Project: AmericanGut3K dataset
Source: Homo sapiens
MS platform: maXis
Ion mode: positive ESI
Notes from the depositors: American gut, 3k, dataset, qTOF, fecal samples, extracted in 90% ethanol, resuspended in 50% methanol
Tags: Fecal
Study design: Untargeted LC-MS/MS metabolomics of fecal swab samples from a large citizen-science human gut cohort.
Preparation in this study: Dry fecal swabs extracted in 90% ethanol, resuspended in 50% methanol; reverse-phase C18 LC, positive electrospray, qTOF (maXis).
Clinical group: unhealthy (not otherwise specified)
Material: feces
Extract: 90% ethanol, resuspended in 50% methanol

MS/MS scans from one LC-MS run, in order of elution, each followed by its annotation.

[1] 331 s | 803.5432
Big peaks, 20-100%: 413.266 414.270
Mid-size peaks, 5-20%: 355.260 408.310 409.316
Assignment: Composition C48H76NaO8+; not identified further. Likely class: Steroids and steroid derivatives.
Peak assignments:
- 355.260 = C22H36NaO2+
- 409.316 = C21H45O7+

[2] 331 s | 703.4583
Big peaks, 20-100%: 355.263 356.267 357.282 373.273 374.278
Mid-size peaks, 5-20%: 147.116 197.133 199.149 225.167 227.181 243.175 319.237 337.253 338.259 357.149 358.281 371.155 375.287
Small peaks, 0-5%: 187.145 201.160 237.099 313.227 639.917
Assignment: No confident match or formula.

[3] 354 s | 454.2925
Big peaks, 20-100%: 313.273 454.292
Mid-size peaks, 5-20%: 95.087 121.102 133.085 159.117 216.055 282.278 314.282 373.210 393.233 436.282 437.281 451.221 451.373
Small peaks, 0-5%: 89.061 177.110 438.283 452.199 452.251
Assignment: Fragments are those of a lysophosphatidylethanolamine. Mass fits LPE 16:0, C21H44NO7P, as [M+H]+.
Peak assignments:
- 89.061 = C4H9O2+
- 121.102 = C9H13+
- 133.085 = C6H13O3+
- 159.117 = C12H15+
- 282.278 = C18H36NO+
- 313.273 = C19H37O3+
- 436.282 = C21H43NO6P+ (H2O lost)
- 454.292 = precursor

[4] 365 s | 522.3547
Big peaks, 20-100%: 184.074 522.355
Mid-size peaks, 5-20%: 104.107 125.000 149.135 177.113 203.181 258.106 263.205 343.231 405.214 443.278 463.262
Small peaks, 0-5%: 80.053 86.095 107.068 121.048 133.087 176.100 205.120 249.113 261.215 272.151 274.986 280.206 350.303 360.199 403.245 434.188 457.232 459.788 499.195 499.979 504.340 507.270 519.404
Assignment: Fragments are those of a lysophosphatidylcholine. Mass fits LPC 18:1, C26H52NO7P, as [M+H]+.
Peak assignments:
- 86.095 = C5H12N+
- 104.107 = C5H14NO+
- 121.048 = C4H9O4+
- 125.000 = C2H6O4P+
- 184.074 = C5H15NO4P+
- 280.206 = C20H26N+
- 350.303 = C22H40NO2+
- 443.278 = C23H42NO5P+•
- 504.340 = C26H51NO6P+ (H2O lost)
- 522.355 = precursor

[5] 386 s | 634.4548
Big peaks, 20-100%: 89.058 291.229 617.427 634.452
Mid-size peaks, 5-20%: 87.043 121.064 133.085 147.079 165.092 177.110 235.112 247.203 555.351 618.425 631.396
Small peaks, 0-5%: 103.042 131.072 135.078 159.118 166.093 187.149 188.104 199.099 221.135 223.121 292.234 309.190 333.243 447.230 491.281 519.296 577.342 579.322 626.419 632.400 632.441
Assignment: [M+NH4]+ of C33H60O10: Nonoxynol-9, CCCCCCCCCc1ccc(OCCOCCOCCOCCOCCOCCOCCOCCOCCO)cc1, or an isomer much like it.
Peak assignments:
- 87.043 = C4H7O2+
- 89.058 = C4H9O2+
- 121.064 = C8H9O+
- 133.085 = C6H13O3+
- 165.092 = C10H13O2+
- 187.149 = C14H19+
- 199.099 = C13H13NO+•
- 235.112 = C17H15O+
- 291.229 = C19H31O2+
- 309.190 = C14H29O7+
- 333.243 = C21H33O3+
- 491.281 = C24H43O10+
- 617.427 = C33H61O10+ (NH3 lost)
- 634.452 = precursor
Structure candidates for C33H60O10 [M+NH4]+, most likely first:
- 0.36 Nonoxynol-9, CCCCCCCCCc1ccc(OCCOCCOCCOCCOCCOCCOCCOCCOCCO)cc1
- 0.06 CCC(C)CC(C)(CC)c1ccc(OCCOCCOCCOCCOCCOCCOCCOCCOCCO)cc1
- 0.05 CCCCCCC(C)(C)c1ccc(OCCOCCOCCOCCOCCOCCOCCOCCOCCO)cc1
- 0.53 other
